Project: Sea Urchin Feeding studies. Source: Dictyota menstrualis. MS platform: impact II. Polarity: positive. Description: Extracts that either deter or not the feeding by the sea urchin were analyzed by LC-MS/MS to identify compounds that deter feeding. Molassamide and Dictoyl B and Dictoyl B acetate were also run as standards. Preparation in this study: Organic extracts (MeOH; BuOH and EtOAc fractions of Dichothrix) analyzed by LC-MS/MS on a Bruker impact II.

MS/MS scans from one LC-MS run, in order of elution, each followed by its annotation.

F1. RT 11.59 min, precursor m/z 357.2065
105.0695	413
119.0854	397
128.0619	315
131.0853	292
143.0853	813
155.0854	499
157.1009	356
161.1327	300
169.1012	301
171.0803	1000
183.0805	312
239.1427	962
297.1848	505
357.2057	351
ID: Composition C22H29O4+; not identified further. Confidence 0.99.

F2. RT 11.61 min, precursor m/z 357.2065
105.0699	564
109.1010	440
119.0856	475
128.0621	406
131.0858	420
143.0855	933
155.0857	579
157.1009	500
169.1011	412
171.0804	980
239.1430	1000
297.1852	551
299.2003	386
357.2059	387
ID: Composition C22H29O4+; not identified further. Confidence 0.99.

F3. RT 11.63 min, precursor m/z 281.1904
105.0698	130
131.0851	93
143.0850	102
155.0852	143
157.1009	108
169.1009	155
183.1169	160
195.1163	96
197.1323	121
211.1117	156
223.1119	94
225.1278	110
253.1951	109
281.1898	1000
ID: Main product ions: 211.1117 C15H15O+, 155.0852 C12H11+, 105.0698 C8H9+. Composition C20H25O+; not identified further. Confidence 0.94.

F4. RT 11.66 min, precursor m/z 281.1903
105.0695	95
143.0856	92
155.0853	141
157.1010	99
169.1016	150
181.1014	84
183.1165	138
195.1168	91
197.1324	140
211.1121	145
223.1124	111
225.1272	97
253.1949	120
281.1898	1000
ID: Composition C20H25O+; not identified further. Confidence 0.94.

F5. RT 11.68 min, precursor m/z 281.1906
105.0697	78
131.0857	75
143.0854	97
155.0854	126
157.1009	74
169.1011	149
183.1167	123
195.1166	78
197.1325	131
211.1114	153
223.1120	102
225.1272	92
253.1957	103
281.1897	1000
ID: Composition C20H25O+; not identified further. Confidence 0.94.

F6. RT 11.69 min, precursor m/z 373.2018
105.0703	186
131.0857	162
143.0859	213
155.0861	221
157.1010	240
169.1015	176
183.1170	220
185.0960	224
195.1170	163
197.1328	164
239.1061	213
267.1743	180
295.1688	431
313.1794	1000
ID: Composition C22H29O5+; not identified further. Confidence 1.00.

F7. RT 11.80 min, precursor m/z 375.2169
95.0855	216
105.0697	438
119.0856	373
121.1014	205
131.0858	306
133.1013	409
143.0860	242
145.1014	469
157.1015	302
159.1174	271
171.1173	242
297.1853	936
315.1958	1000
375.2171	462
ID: Composition C22H31O5+; not identified further. Confidence 1.00.

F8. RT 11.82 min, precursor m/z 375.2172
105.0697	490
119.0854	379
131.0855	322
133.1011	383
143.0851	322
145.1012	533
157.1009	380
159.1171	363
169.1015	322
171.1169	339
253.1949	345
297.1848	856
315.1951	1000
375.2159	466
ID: Fragment formulas: 315.1951 C20H27O3+, 297.1848 C20H25O2+, 119.0854 C9H11+, 105.0697 C8H9+. Composition C22H31O5+; not identified further. Confidence 1.00.

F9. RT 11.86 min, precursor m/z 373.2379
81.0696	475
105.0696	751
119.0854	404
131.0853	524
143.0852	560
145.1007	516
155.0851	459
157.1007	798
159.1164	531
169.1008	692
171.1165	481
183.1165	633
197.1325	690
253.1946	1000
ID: Peaks explained: 253.1946 C19H25+, 197.1325 C15H17+, 143.0852 C11H11+, 105.0696 C8H9+. Composition C23H33O4+; not identified further. Confidence 1.00.

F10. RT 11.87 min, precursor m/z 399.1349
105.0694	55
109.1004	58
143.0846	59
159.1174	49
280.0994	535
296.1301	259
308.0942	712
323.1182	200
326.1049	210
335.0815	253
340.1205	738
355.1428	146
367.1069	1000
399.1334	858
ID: Ion C24H19N2O4+, likely [M+H]+ of C24H18N2O4; structure open. Class: Indoles and derivatives. Confidence 0.98.

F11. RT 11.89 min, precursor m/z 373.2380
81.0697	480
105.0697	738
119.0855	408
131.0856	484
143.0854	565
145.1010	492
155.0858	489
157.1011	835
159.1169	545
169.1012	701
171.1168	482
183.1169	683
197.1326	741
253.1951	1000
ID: Composition C23H33O4+; not identified further. Confidence 1.00.

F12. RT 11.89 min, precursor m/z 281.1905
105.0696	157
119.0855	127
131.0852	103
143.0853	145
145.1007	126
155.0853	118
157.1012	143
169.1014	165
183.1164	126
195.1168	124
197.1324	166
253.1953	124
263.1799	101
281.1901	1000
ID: Composition C20H25O+; not identified further. Confidence 0.94.

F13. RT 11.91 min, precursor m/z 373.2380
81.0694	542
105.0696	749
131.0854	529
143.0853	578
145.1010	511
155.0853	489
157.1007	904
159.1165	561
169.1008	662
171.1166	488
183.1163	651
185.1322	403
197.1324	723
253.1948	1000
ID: Composition C23H33O4+; not identified further. Confidence 1.00.

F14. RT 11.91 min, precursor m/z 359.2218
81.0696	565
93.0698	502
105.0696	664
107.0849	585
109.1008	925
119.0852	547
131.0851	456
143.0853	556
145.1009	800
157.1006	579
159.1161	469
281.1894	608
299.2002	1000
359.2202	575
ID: Assigned ions: 299.2002 C20H27O2+, 109.1008 C8H13+, 105.0696 C8H9+. Composition C22H31O4+; not identified further. Confidence 1.00.

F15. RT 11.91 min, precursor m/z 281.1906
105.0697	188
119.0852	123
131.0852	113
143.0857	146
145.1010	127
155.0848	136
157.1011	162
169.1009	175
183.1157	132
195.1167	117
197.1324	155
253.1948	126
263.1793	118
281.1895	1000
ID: Main product ions: 197.1324 C15H17+, 155.0848 C12H11+, 143.0857 C11H11+, 105.0697 C8H9+. Composition C20H25O+; not identified further. Confidence 0.94.

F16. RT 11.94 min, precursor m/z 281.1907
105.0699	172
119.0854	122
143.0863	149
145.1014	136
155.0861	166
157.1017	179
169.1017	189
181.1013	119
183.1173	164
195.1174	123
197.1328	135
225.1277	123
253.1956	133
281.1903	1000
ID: Composition C20H25O+; not identified further. Confidence 0.94.

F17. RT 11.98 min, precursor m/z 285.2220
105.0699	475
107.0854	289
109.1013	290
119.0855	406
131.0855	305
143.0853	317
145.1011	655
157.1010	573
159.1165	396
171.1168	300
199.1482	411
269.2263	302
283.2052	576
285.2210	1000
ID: Composition C20H29O+; not identified further. Confidence 1.00.

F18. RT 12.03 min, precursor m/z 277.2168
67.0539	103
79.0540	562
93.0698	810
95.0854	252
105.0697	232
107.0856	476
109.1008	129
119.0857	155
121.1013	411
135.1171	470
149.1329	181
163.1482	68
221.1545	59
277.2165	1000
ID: Composition C18H29O2+; not identified further. Class: Fatty Acyls. Confidence 1.00.

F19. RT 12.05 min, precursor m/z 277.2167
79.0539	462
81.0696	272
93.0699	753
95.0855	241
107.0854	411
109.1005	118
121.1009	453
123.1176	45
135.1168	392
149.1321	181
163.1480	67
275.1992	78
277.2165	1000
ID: Peaks explained: 135.1168 C10H15+, 107.0854 C8H11+, 95.0855 C7H11+, 93.0699 C7H9+, 81.0696 C6H9+, 79.0539 C6H7+. Composition C18H29O2+; not identified further. Class: Fatty Acyls. Confidence 1.00.

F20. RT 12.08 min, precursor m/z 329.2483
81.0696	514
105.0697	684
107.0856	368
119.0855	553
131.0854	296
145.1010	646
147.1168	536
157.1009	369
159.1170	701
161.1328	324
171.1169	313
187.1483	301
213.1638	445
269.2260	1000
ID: Composition C22H33O2+; not identified further. Confidence 1.00.

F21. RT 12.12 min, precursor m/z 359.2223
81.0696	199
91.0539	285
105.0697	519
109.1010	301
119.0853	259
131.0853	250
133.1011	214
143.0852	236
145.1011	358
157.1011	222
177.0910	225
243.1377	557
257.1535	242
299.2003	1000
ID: Main product ions: 299.2003 C20H27O2+, 243.1377 C16H19O2+, 105.0697 C8H9+. Composition C22H31O4+; not identified further. Confidence 1.00.

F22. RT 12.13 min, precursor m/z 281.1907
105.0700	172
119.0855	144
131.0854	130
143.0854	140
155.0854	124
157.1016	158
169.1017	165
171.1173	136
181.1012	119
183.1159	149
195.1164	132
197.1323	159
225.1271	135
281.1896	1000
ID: Composition C20H25O+; not identified further. Confidence 0.94.

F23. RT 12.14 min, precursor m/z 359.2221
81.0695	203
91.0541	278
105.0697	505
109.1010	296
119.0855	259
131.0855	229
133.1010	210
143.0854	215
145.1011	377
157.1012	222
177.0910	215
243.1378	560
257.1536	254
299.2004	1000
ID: Composition C22H31O4+; not identified further. Confidence 1.00.

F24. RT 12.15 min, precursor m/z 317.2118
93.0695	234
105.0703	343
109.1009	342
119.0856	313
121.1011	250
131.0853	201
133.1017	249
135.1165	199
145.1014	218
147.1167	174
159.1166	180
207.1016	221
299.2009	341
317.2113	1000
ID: Level 3: related to the [M+H-2H2O]+ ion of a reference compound, CC1CCC2(CO)C(C(=O)O)=CCCC2C1(C)CCC(CO)CCO, with -H2 (-2.0157 Da). Ion formula C20H29O3+. The link is tentative.

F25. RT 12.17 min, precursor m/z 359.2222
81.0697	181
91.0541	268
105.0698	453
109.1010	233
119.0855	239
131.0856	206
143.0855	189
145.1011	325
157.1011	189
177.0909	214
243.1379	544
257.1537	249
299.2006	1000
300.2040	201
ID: Fragments: 299.2006 C20H27O2+, 243.1379 C16H19O2+. Composition C22H31O4+; not identified further. Confidence 1.00.

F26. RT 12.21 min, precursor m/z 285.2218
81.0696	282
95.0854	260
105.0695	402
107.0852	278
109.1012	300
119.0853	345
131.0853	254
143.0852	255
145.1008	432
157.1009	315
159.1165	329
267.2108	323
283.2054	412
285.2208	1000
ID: Composition C20H29O+; not identified further. Confidence 1.00.

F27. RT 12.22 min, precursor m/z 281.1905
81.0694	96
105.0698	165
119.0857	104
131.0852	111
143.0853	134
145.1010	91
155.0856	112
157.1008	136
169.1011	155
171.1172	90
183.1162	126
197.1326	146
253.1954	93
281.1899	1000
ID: Composition C20H25O+; not identified further. Confidence 0.94.

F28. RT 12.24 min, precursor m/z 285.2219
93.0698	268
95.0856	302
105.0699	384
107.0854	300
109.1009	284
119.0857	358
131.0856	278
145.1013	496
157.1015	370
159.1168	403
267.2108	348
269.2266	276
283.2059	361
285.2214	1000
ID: Main product ions: 267.2108 C20H27+, 119.0857 C9H11+, 109.1009 C8H13+, 107.0854 C8H11+, 105.0699 C8H9+, 95.0856 C7H11+. Composition C20H29O+; not identified further. Confidence 1.00.

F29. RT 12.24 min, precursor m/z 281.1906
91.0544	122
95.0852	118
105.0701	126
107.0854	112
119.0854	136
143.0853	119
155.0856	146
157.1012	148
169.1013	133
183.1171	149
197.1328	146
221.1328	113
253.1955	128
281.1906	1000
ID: Composition C20H25O+; not identified further. Confidence 0.94.

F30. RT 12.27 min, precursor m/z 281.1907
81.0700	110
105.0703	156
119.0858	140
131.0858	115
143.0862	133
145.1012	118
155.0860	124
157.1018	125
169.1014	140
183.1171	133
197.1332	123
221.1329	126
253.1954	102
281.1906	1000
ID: Composition C20H25O+; not identified further. Confidence 0.94.
